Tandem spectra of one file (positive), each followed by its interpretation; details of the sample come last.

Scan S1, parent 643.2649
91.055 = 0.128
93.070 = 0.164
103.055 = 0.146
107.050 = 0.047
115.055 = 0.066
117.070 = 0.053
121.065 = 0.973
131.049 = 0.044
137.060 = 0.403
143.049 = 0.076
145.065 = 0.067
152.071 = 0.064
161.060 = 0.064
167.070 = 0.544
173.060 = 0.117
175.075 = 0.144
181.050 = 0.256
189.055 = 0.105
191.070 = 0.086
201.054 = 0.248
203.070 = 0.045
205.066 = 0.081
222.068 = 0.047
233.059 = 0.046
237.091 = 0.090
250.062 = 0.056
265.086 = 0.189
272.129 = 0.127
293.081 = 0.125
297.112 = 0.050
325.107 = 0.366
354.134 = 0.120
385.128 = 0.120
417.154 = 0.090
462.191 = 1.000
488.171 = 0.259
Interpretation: Likely formula C36H38N2O9 ([M+H]+, ion C36H39N2O9+). Energy setting: 27.5.
Assigned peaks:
- 488.171 C28H26NO7+
- 462.191 C27H28NO6+
- 417.154 C22H25O8+
- 354.134 C20H20NO5+
- 325.107 C19H17O5+
- 297.112 C18H17O4+
- 293.081 C18H13O4+
- 272.129 C16H18NO3+
- 265.086 C17H13O3+
- 237.091 C16H13O2+
- 233.059 C16H9O2+
- 205.066 C15H9O+
- 203.070 C12H11O3+
- 201.054 C12H9O3+
- 191.070 C11H11O3+
- 189.055 C11H9O3+
- 181.050 C9H9O4+
- 175.075 C11H11O2+
- 173.060 C11H9O2+
- 167.070 C9H11O3+
- 161.060 C10H9O2+
- 152.071 C8H10NO2+
- 145.065 C10H9O+
- 143.049 C10H7O+
- 137.060 C8H9O2+
- 131.049 C9H7O+
- 121.065 C8H9O+
- 117.070 C9H9+
- 115.055 C9H7+
- 107.050 C7H7O+
- 103.055 C8H7+
- 93.070 C7H9+
- 91.055 C7H7+

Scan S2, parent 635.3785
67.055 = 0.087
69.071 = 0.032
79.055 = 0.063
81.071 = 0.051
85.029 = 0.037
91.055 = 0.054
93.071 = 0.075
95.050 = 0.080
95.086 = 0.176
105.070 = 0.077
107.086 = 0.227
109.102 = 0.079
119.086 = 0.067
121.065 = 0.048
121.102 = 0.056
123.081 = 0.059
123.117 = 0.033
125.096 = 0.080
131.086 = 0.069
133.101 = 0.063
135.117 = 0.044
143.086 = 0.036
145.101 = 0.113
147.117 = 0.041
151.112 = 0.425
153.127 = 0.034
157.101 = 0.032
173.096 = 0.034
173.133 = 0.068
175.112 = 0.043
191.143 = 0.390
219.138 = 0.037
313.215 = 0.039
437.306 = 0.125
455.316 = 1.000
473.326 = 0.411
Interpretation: Composition C35H55O10+; not identified further. Energy setting: 27.5.
Assigned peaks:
- 473.326 C29H45O5+
- 455.316 C29H43O4+
- 437.306 C29H41O3+
- 191.143 C13H19O+
- 175.112 C12H15O+
- 173.133 C13H17+
- 151.112 C10H15O+
- 147.117 C11H15+
- 145.101 C11H13+
- 135.117 C10H15+
- 133.101 C10H13+
- 131.086 C10H11+
- 125.096 C8H13O+
- 123.081 C8H11O+
- 121.102 C9H13+
- 121.065 C8H9O+
- 119.086 C9H11+
- 109.102 C8H13+
- 107.086 C8H11+
- 105.070 C8H9+
- 95.086 C7H11+
- 95.050 C6H7O+
- 93.071 C7H9+
- 91.055 C7H7+
- 81.071 C6H9+
- 79.055 C6H7+
- 67.055 C5H7+

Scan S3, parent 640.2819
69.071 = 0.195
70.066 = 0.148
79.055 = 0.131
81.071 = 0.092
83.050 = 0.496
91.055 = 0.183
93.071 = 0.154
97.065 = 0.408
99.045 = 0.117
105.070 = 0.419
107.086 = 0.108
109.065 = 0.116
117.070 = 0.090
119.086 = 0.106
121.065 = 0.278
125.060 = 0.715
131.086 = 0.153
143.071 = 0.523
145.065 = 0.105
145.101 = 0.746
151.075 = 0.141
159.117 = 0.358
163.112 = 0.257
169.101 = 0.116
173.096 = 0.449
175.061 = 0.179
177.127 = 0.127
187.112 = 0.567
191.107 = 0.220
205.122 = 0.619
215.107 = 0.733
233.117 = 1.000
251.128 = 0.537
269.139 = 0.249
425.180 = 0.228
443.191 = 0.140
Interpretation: Composition C27H46NO16+; not identified further. Energy setting: 27.5.
Assigned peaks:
- 443.191 C21H31O10+
- 269.139 C14H21O5+
- 251.128 C14H19O4+
- 233.117 C14H17O3+
- 215.107 C14H15O2+
- 205.122 C13H17O2+
- 191.107 C12H15O2+
- 187.112 C13H15O+
- 177.127 C12H17O+
- 175.061 C7H11O5+
- 173.096 C12H13O+
- 169.101 C13H13+
- 163.112 C11H15O+
- 159.117 C12H15+
- 151.075 C9H11O2+
- 145.101 C11H13+
- 145.065 C10H9O+
- 143.071 C7H11O3+
- 131.086 C10H11+
- 125.060 C7H9O2+
- 121.065 C8H9O+
- 119.086 C9H11+
- 117.070 C9H9+
- 109.065 C7H9O+
- 107.086 C8H11+
- 105.070 C8H9+
- 99.045 C5H7O2+
- 97.065 C6H9O+
- 93.071 C7H9+
- 91.055 C7H7+
- 83.050 C5H7O+
- 81.071 C6H9+
- 79.055 C6H7+
- 69.071 C5H9+

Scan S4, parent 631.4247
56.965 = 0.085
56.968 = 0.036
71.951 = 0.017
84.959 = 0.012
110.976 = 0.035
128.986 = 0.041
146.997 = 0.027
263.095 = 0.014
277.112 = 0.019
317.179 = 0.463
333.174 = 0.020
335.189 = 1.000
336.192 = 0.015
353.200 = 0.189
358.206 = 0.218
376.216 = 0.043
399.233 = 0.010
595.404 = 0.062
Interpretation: Unassigned. Energy setting: 27.5.

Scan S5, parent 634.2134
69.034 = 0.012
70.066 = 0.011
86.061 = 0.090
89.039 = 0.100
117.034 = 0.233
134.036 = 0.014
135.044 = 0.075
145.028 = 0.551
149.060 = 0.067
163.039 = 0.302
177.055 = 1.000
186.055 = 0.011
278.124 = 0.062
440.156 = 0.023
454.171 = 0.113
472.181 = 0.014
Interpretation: Likely formula C30H35NO14 ([M+H]+, ion C30H36NO14+). Class: Carboxylic acids and derivatives. Energy setting: 27.5.
Assigned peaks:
- 454.171 C21H28NO10+
- 278.124 C11H20NO7+
- 177.055 C10H9O3+
- 163.039 C9H7O3+
- 149.060 C9H9O2+
- 145.028 C9H5O2+
- 135.044 C8H7O2+
- 117.034 C8H5O+
- 89.039 C7H5+
- 86.061 C4H8NO+

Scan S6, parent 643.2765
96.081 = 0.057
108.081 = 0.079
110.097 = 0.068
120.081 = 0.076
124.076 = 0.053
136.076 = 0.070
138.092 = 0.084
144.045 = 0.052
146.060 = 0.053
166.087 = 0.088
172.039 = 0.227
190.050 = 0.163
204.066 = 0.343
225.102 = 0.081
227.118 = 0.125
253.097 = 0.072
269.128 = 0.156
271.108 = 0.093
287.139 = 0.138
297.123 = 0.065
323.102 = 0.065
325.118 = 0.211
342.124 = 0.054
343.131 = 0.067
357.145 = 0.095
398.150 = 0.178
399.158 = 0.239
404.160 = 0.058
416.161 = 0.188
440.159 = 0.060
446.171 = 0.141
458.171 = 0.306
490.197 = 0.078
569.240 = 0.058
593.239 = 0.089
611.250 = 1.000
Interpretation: [M+H]+ of Ep-PxB-6 (C35H38N4O8); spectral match. C=CC1=C(C)C(=Cc2[nH]c(C3c4[nH]c(Cc5[nH]c(C=O)c(C)c5CCO)c(C)c4C(=O)C3C(=O)OC)c(CCC(=O)O)c2C)NC1=O. Energy setting: 27.5.
Assigned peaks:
- 611.250 C34H35N4O7+ loss of CH4O
- 593.239 C34H33N4O6+ loss of CH6O2
- 569.240 C32H33N4O6+ loss of C3H6O2
- 490.197 C27H28N3O6+
- 458.171 C26H24N3O5+
- 446.171 C25H24N3O5+
- 416.161 C24H22N3O4+
- 404.160 C23H22N3O4+
- 399.158 C24H21N3O3+•
- 398.150 C24H20N3O3+
- 357.145 C19H21N2O5+
- 325.118 C18H17N2O4+
- 297.123 C17H17N2O3+
- 287.139 C16H19N2O3+ (piece *c1[nH]c(C=C2NC(=O)C(C=C)=C2C)c(C)c1CCC(=O)O)
- 271.108 C15H15N2O3+
- 269.128 C16H17N2O2+
- 253.097 C15H13N2O2+
- 227.118 C14H15N2O+
- 204.066 C11H10NO3+
- 190.050 C10H8NO3+
- 172.039 C10H6NO2+
- 166.087 C9H12NO2+ (piece *Cc1[nH]c(C=O)c(C)c1CCO)
- 138.092 C8H12NO+
- 136.076 C8H10NO+ (piece *C=C1NC(=O)C(C=C)=C1C)

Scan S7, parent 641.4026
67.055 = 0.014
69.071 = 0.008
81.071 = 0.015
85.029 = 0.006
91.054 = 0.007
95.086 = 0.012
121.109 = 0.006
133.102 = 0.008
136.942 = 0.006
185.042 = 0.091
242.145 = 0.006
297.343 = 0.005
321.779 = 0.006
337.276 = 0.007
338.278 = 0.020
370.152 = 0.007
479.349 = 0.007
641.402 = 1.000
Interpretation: Composition C36H58NaO8+; not identified further. Energy setting: 27.5.
Assigned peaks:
- 641.402 C36H58NaO8+ precursor
- 479.349 C30H48NaO3+
- 337.276 C21H37O3+
- 185.042 C6H10NaO5+
- 133.102 C10H13+
- 95.086 C7H11+
- 91.054 C7H7+
- 85.029 C4H5O2+
- 81.071 C6H9+
- 69.071 C5H9+
- 67.055 C5H7+
Ranked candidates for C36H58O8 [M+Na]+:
- CC1CCC2(C(=O)OC3OC(CO)C(O)C(O)C3O)CCC3(C)C(=CCC4C5(C)CCC(O)C(C)(C)C5CCC43C)C2C1C: 13%
- something else: 87%

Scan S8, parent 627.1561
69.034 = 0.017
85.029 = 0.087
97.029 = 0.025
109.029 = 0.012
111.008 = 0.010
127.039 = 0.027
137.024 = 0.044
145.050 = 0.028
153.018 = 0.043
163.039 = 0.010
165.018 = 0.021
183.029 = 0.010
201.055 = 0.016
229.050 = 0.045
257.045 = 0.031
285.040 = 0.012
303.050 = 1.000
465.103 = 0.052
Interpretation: [M+H]+ of C27H30O17: Quercetin 3-O-sophoroside, O=c1c(OC2OC(CO)C(O)C(O)C2OC2OC(CO)C(O)C(O)C2O)c(-c2ccc(O)c(O)c2)oc2cc(O)cc(O)c12, or an isomer much like it. Energy setting: 27.5.
Assigned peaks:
- 465.103 C21H21O12+
- 303.050 C15H11O7+
- 229.050 C13H9O4+
- 153.018 C7H5O4+
- 137.024 C7H5O3+
- 85.029 C4H5O2+
Ranked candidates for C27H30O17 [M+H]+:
- q-Gal-glu, O=c1c(OC2OC(CO)C(O)C(O)C2O)c(-c2ccc(O)c(O)c2)oc2cc(OC3OC(CO)C(O)C(O)C3O)cc(O)c12: 24%
- Quercetin 3-gentiobioside, O=c1c(OC2OC(COC3OC(CO)C(O)C(O)C3O)C(O)C(O)C2O)c(-c2ccc(O)c(O)c2)oc2cc(O)cc(O)c12: 7%
- Quercetin 3-O-sophoroside, O=c1c(OC2OC(CO)C(O)C(O)C2OC2OC(CO)C(O)C(O)C2O)c(-c2ccc(O)c(O)c2)oc2cc(O)cc(O)c12: 7%
- Quercetin-3,4'-O-di-beta-glucoside, O=c1c(OC2OC(CO)C(O)C(O)C2O)c(-c2ccc(OC3OC(CO)C(O)C(O)C3O)c(O)c2)oc2cc(O)cc(O)c12: 4%
- Quercetin 3-beta-laminaribioside, O=c1c(OC2OC(CO)C(O)C(OC3OC(CO)C(O)C(O)C3O)C2O)c(-c2ccc(O)c(O)c2)oc2cc(O)cc(O)c12: 4%
- something else: 54%

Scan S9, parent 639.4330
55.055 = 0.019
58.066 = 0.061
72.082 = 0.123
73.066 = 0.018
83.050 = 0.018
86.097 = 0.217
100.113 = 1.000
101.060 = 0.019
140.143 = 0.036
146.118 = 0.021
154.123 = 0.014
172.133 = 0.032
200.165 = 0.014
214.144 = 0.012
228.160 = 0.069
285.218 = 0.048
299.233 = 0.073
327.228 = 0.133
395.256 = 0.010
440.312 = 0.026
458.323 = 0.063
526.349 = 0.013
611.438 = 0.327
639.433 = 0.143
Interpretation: Likely formula C33H58N4O8 ([M+H]+, ion C33H59N4O8+). Class: Peptidomimetics. Energy setting: 27.5.
Assigned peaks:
- 639.433 C33H59N4O8+ precursor
- 611.438 C32H59N4O7+ loss of CO
- 458.323 C23H44N3O6+
- 327.228 C17H31N2O4+
- 299.233 C16H31N2O3+
- 285.218 C15H29N2O3+
- 228.160 C12H22NO3+
- 100.113 C6H14N+
- 86.097 C5H12N+
- 72.082 C4H10N+
- 58.066 C3H8N+
Ranked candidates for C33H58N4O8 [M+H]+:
- Sporidesmolide-I, CC(C)CC1N=C(O)C(C(C)C)N=C(O)C(C(C)C)OC(=O)C(CC(C)C)N(C)C(=O)C(C(C)C)N=C(O)C(C(C)C)OC1=O: 30%
- CC(C)CC1NC(=O)C(C(C)C)NC(=O)CC(C)COC(=O)C(CC(C)C)N(C)C(=O)C(C(C)C)NC(=O)C(C(C)C)OC1=O: 15%
- something else: 55%

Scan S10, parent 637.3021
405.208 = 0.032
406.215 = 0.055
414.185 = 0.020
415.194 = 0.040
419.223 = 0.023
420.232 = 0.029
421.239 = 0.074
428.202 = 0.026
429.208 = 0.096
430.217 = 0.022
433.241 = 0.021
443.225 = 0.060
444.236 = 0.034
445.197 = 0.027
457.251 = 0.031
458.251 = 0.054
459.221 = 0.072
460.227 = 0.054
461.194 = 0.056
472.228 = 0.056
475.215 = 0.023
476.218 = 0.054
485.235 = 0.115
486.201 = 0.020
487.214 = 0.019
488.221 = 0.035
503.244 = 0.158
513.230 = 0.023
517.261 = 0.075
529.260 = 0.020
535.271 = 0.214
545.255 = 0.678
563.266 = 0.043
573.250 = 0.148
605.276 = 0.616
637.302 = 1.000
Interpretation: Likely formula C37H40N4O6 ([M+H]+, ion C37H41N4O6+). Energy setting: 27.5.
Assigned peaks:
- 637.302 C37H41N4O6+ precursor
- 605.276 C36H37N4O5+ loss of CH4O
- 573.250 C35H33N4O4+ loss of C2H8O2
- 563.266 C34H35N4O4+ loss of C3H6O2
- 545.255 C34H33N4O3+ loss of C3H8O3
- 535.271 C33H35N4O3+
- 485.235 C32H29N4O+
- 476.218 C27H30N3O5+
- 472.228 C33H30NO2+
- 459.221 C32H29NO2+•
- 457.251 C29H33N2O3+
- 429.208 C29H25N4+
- 405.208 C27H25N4+
Ranked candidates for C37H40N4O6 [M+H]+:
- C=Cc1c(C)c2cc3[nH]c(cc4nc(c(CC(=O)OC)c5nc(cc1[nH]2)C(C)=C5C(=O)OC)C(CCC(=O)OC)C4C)c(C)c3C=C: 23%
- something else: 77%

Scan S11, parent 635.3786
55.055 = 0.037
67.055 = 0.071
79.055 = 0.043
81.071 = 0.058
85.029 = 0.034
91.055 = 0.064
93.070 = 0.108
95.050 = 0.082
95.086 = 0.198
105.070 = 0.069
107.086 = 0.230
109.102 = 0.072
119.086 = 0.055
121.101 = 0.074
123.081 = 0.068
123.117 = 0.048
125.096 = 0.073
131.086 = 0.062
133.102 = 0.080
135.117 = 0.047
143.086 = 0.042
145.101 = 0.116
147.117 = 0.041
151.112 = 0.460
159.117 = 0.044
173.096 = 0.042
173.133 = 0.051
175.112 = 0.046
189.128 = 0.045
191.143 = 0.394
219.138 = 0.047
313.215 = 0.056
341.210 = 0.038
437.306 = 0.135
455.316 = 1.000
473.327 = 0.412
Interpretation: Composition C35H55O10+; not identified further. Energy setting: 27.5.
Assigned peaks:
- 473.327 C29H45O5+
- 455.316 C29H43O4+
- 437.306 C29H41O3+
- 219.138 C14H19O2+
- 191.143 C13H19O+
- 189.128 C13H17O+
- 175.112 C12H15O+
- 173.133 C13H17+
- 173.096 C12H13O+
- 159.117 C12H15+
- 151.112 C10H15O+
- 147.117 C11H15+
- 145.101 C11H13+
- 143.086 C11H11+
- 135.117 C10H15+
- 133.102 C10H13+
- 131.086 C10H11+
- 125.096 C8H13O+
- 123.117 C9H15+
- 123.081 C8H11O+
- 121.101 C9H13+
- 119.086 C9H11+
- 109.102 C8H13+
- 107.086 C8H11+
- 105.070 C8H9+
- 95.086 C7H11+
- 95.050 C6H7O+
- 93.070 C7H9+
- 91.055 C7H7+
- 81.071 C6H9+
- 79.055 C6H7+
- 67.055 C5H7+

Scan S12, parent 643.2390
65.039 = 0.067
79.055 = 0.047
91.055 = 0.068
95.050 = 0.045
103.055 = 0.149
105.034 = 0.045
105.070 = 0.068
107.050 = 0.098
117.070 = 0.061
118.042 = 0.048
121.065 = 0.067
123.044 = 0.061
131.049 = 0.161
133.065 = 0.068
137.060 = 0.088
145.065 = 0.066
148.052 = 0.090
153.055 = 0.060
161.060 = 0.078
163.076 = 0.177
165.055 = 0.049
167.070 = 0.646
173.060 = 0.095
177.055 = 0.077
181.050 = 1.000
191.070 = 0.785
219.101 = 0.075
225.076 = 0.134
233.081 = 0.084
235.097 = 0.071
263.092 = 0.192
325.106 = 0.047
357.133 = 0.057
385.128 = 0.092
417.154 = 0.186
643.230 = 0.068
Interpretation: Level 3: C33H38O13 | [M+H]+ | HDPP-syringaresinol or isomer | COc1cc(C(=O)C(CO)Oc2c(OC)cc(C3OCC4C(c5cc(OC)c(O)c(OC)c5)OCC34)cc2OC)cc(OC)c1O. Energy setting: 27.5.
Assigned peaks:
- 385.128 C21H21O7+
- 357.133 C20H21O6+
- 263.092 C14H15O5+
- 235.097 C13H15O4+
- 233.081 C13H13O4+
- 225.076 C11H13O5+
- 219.101 C13H15O3+
- 191.070 C11H11O3+
- 181.050 C9H9O4+
- 173.060 C11H9O2+
- 167.070 C9H11O3+
- 165.055 C9H9O3+
- 163.076 C10H11O2+
- 161.060 C10H9O2+
- 153.055 C8H9O3+
- 145.065 C10H9O+
- 137.060 C8H9O2+
- 133.065 C9H9O+
- 131.049 C9H7O+
- 123.044 C7H7O2+
- 107.050 C7H7O+
- 103.055 C8H7+

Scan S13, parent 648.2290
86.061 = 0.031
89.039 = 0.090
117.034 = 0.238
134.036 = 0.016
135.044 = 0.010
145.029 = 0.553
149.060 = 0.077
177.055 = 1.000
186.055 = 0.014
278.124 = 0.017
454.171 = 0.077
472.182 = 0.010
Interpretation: Composition C31H38NO14+; not identified further. Class: Carboxylic acids and derivatives. Energy setting: 27.5.
Assigned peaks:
- 454.171 C21H28NO10+
- 177.055 C10H9O3+
- 149.060 C9H9O2+
- 145.029 C9H5O2+
- 117.034 C8H5O+
- 89.039 C7H5+

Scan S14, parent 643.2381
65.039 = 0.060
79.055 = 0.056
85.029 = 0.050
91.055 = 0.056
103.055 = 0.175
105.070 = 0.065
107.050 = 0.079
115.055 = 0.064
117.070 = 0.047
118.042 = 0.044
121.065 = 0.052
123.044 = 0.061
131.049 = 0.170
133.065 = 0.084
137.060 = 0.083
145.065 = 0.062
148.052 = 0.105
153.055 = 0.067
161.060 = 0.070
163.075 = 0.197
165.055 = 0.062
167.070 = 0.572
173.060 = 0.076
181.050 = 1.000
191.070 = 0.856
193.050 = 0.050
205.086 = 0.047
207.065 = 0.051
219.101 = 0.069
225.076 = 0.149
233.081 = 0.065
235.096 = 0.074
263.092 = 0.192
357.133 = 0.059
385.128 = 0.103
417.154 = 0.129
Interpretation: HDPP-syringaresinol, C33H38O13, [M+H]+, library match (level 2). SMILES COc1cc(C(=O)C(CO)Oc2c(OC)cc(C3OCC4C(c5cc(OC)c(O)c(OC)c5)OCC34)cc2OC)cc(OC)c1O. Energy setting: 27.5.
Assigned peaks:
- 417.154 C22H25O8+
- 385.128 C21H21O7+
- 357.133 C20H21O6+
- 263.092 C14H15O5+
- 235.096 C13H15O4+
- 233.081 C13H13O4+
- 225.076 C11H13O5+ (piece *C(CO)C(=O)c1cc(OC)c(O)c(OC)c1)
- 219.101 C13H15O3+
- 207.065 C11H11O4+
- 205.086 C12H13O3+
- 191.070 C11H11O3+
- 181.050 C9H9O4+ (piece *C(=O)c1cc(OC)c(O)c(OC)c1)
- 173.060 C11H9O2+
- 167.070 C9H11O3+
- 165.055 C9H9O3+
- 163.075 C10H11O2+
- 161.060 C10H9O2+
- 153.055 C8H9O3+ (piece *c1cc(OC)c(O)c(OC)c1)
- 148.052 C9H8O2+•
- 145.065 C10H9O+
- 137.060 C8H9O2+
- 133.065 C9H9O+
- 131.049 C9H7O+
- 123.044 C7H7O2+
- 107.050 C7H7O+
- 103.055 C8H7+

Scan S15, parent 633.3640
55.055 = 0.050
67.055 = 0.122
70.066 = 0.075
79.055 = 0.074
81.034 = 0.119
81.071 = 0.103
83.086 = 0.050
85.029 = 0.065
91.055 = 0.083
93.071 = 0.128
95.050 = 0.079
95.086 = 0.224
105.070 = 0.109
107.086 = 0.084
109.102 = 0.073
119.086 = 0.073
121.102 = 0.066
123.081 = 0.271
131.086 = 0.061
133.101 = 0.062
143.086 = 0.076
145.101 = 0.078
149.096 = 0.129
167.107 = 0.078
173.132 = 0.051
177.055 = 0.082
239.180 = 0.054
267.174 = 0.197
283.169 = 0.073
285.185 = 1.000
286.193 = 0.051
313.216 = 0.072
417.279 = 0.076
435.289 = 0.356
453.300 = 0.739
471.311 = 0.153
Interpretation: Composition C35H53O10+; not identified further. Energy setting: 27.5.
Assigned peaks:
- 471.311 C29H43O5+
- 453.300 C29H41O4+
- 435.289 C29H39O3+
- 285.185 C19H25O2+
- 283.169 C19H23O2+
- 267.174 C19H23O+
- 239.180 C18H23+
- 177.055 C10H9O3+
- 173.132 C13H17+
- 167.107 C10H15O2+
- 149.096 C10H13O+
- 145.101 C11H13+
- 143.086 C11H11+
- 133.101 C10H13+
- 131.086 C10H11+
- 123.081 C8H11O+
- 121.102 C9H13+
- 119.086 C9H11+
- 109.102 C8H13+
- 107.086 C8H11+
- 105.070 C8H9+
- 95.086 C7H11+
- 95.050 C6H7O+
- 93.071 C7H9+
- 91.055 C7H7+
- 85.029 C4H5O2+
- 83.086 C6H11+
- 81.071 C6H9+
- 81.034 C5H5O+
- 79.055 C6H7+
- 67.055 C5H7+
- 55.055 C4H7+

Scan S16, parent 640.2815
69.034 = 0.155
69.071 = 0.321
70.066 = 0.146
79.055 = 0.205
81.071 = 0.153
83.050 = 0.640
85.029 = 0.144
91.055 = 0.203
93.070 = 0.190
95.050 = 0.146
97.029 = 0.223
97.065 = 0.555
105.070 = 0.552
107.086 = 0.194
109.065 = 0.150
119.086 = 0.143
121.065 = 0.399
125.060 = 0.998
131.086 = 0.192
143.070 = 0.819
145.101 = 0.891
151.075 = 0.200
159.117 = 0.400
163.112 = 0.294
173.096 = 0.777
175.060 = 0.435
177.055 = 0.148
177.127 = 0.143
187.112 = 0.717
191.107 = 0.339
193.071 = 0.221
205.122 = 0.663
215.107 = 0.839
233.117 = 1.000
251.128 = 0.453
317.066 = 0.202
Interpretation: Composition C27H46NO16+; not identified further. Energy setting: 27.5.
Assigned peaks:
- 317.066 C16H13O7+
- 251.128 C14H19O4+
- 233.117 C14H17O3+
- 215.107 C14H15O2+
- 205.122 C13H17O2+
- 193.071 C7H13O6+
- 191.107 C12H15O2+
- 187.112 C13H15O+
- 177.127 C12H17O+
- 177.055 C10H9O3+
- 175.060 C7H11O5+
- 173.096 C12H13O+
- 163.112 C11H15O+
- 159.117 C12H15+
- 151.075 C9H11O2+
- 145.101 C11H13+
- 143.070 C7H11O3+
- 131.086 C10H11+
- 125.060 C7H9O2+
- 121.065 C8H9O+
- 119.086 C9H11+
- 109.065 C7H9O+
- 107.086 C8H11+
- 105.070 C8H9+
- 97.065 C6H9O+
- 97.029 C5H5O2+
- 95.050 C6H7O+
- 93.070 C7H9+
- 91.055 C7H7+
- 85.029 C4H5O2+
- 83.050 C5H7O+
- 81.071 C6H9+
- 79.055 C6H7+
- 69.071 C5H9+
- 69.034 C4H5O+

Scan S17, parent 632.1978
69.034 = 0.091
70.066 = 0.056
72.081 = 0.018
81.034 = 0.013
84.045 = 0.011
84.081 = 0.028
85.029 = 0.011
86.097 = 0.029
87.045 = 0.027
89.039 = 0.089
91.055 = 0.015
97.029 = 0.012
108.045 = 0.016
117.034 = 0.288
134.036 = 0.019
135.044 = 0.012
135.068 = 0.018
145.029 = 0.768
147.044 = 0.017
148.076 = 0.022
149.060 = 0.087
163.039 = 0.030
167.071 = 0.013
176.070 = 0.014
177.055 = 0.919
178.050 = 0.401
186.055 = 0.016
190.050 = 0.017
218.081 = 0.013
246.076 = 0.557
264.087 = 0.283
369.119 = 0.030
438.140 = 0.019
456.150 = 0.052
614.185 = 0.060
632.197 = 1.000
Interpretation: Likely formula C30H33NO14 ([M+H]+, ion C30H34NO14+). Energy setting: 27.5.
Assigned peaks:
- 632.197 C30H34NO14+ precursor
- 456.150 C20H26NO11+
- 264.087 C13H14NO5+
- 246.076 C13H12NO4+
- 178.050 C9H8NO3+
- 177.055 C10H9O3+
- 149.060 C9H9O2+
- 145.029 C9H5O2+
- 117.034 C8H5O+
- 89.039 C7H5+
- 70.066 C4H8N+
- 69.034 C4H5O+

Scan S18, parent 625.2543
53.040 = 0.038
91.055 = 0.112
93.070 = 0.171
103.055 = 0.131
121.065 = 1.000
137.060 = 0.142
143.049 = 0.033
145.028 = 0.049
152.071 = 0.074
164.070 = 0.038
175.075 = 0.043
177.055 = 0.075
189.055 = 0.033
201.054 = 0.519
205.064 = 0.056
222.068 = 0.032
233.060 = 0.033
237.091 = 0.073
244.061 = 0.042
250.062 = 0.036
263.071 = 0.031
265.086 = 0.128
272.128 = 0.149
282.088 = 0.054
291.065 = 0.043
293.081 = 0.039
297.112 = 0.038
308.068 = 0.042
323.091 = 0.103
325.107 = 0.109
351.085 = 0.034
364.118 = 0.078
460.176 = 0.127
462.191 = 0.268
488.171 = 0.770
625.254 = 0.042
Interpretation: Likely formula C36H36N2O8 ([M+H]+, ion C36H37N2O8+). Energy setting: 27.5.
Assigned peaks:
- 625.254 C36H37N2O8+ precursor
- 488.171 C28H26NO7+
- 462.191 C27H28NO6+
- 460.176 C27H26NO6+
- 364.118 C21H18NO5+
- 325.107 C19H17O5+
- 323.091 C19H15O5+
- 272.128 C16H18NO3+
- 265.086 C17H13O3+
- 244.061 C13H10NO4+
- 237.091 C16H13O2+
- 201.054 C12H9O3+
- 177.055 C10H9O3+
- 175.075 C11H11O2+
- 152.071 C8H10NO2+
- 145.028 C9H5O2+
- 137.060 C8H9O2+
- 121.065 C8H9O+
- 103.055 C8H7+
- 93.070 C7H9+
- 91.055 C7H7+
Ranked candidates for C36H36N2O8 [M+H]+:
- Cannabisin D, COc1cc(C2c3cc(O)c(OC)cc3C=C(C(=O)NCCc3ccc(O)cc3)C2C(=O)NCCc2ccc(O)cc2)ccc1O: 10%
- Grossamide or its isomer, COc1cc(C2Oc3c(OC)cc(C=CC(=O)NCCc4ccc(O)cc4)cc3C2C(=O)NCCc2ccc(O)cc2)ccc1O: 9%
- Heliotropamide, COc1cc(C=C2C(=O)N(CCc3ccc(O)cc3)C(c3ccc(O)c(OC)c3)C2C(=O)NCCc2ccc(O)cc2)ccc1O: 5%
- COc1cc(C=C(C(=O)NCCc2ccc(O)cc2)C(=Cc2ccc(O)c(OC)c2)C(=O)NCCc2ccc(O)cc2)ccc1O: 5%
- COc1cc(C2c3cc(O)c(OC)cc3C(=CC(=O)NCCc3ccc(O)cc3)C2C(=O)NCCc2ccc(O)cc2)ccc1O: 5%
- something else: 66%

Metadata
Organism listed for the study: Bassia scoparia
Instrument: Q Exactive
Project: Reference metabolome of Bassia scoparia, several tissues, redundant spectra removed
